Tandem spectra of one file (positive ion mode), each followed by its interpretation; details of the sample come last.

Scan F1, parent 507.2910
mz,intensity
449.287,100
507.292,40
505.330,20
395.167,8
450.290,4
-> Likely formula C26H44O8 ([M+Na]+, ion C26H44NaO8+). (p = 0.98). Observed at 544 s.
Annotated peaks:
  m/z 507.292 C26H44NaO8+ (precursor)
  m/z 395.167 C18H28NaO8+
Ranked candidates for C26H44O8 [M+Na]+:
  CC(C)(C)CC(C)(C)c1ccc(OCCOCCOCCOCCOCCOCC(=O)O)cc1: 0.50
  CCCCCC(C)(C)c1ccc(OCCOCCOCCOCCOCCOCC(=O)O)cc1: 0.08
  not listed: 0.42

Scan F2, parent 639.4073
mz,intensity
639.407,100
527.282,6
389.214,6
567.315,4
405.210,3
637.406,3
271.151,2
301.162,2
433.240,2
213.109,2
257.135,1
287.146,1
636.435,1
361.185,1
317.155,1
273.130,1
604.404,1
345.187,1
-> Likely formula C33H60O10 ([M+Na]+, ion C33H60NaO10+). Class: Benzene and substituted derivatives. (p = 0.98). Observed at 549 s.
Annotated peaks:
  m/z 639.407 C33H60NaO10+ (precursor)
  m/z 567.315 C28H48NaO10+
  m/z 527.282 C25H44NaO10+
  m/z 433.240 C19H38NaO9+
  m/z 389.214 C17H34NaO8+
  m/z 361.185 C17H29O8+
  m/z 345.187 C15H30NaO7+
  m/z 317.155 C13H26NaO7+
  m/z 301.162 C13H26NaO6+
  m/z 287.146 C12H24NaO6+
  m/z 273.130 C11H22NaO6+
  m/z 271.151 C12H24NaO5+
  m/z 257.135 C11H22NaO5+
  m/z 213.109 C9H18NaO4+
Ranked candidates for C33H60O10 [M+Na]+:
  COCCOCCOCCOCCOCCOCCOCCOCCOCCOc1ccc(C(C)(C)CC(C)(C)C)cc1 (in silico): 0.13
  CC(C)(C)CC(C)(C)c1ccc(OCCOCCOCCOCCOCCOCCCOCCOCCOCCO)cc1 (in silico): 0.05
  not listed: 0.82

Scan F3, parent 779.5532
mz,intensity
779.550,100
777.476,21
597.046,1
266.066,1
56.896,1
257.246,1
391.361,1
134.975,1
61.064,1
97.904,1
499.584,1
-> Unassigned. Observed at 598 s.

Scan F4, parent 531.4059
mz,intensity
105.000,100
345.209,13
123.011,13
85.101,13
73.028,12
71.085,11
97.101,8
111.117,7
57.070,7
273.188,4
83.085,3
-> Likely formula C30H58O5S ([M+H]+, ion C30H59O5S+). Class: Carboxylic acids and derivatives. (p = 0.99). Observed at 690 s.
Annotated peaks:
  m/z 345.209 C18H33O4S+
  m/z 123.011 C3H7O3S+
  m/z 111.117 C8H15+
  m/z 105.000 C3H5O2S+
  m/z 97.101 C7H13+
  m/z 85.101 C6H13+
  m/z 73.028 C3H5O2+
  m/z 71.085 C5H11+
  m/z 57.070 C4H9+
Ranked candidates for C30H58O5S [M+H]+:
  Didodecyl 3,3'-sulphinylbispropionate, CCCCCCCCCCCCOC(=O)CC[S+]([O-])CCC(=O)OCCCCCCCCCCCC: 0.44
  CCCCCCCCCCCCOC(=O)CCSCCC(=O)OCCCCCCC(O)CCCCC: 0.04
  CCCCCCCCCCCCOC(=O)CCSCC(O)C(=O)OCCCCCCCCCCCC: 0.03
  CCCCCCCCCCCCOC(=O)CCSCCC(=O)OCCCCCCCCCCCCO (in silico): 0.03
  not listed: 0.46

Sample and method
MS platform: LTQ Orbitrap Elite
Sample: run type: blank; method: HCD 25 fragmentation
Project: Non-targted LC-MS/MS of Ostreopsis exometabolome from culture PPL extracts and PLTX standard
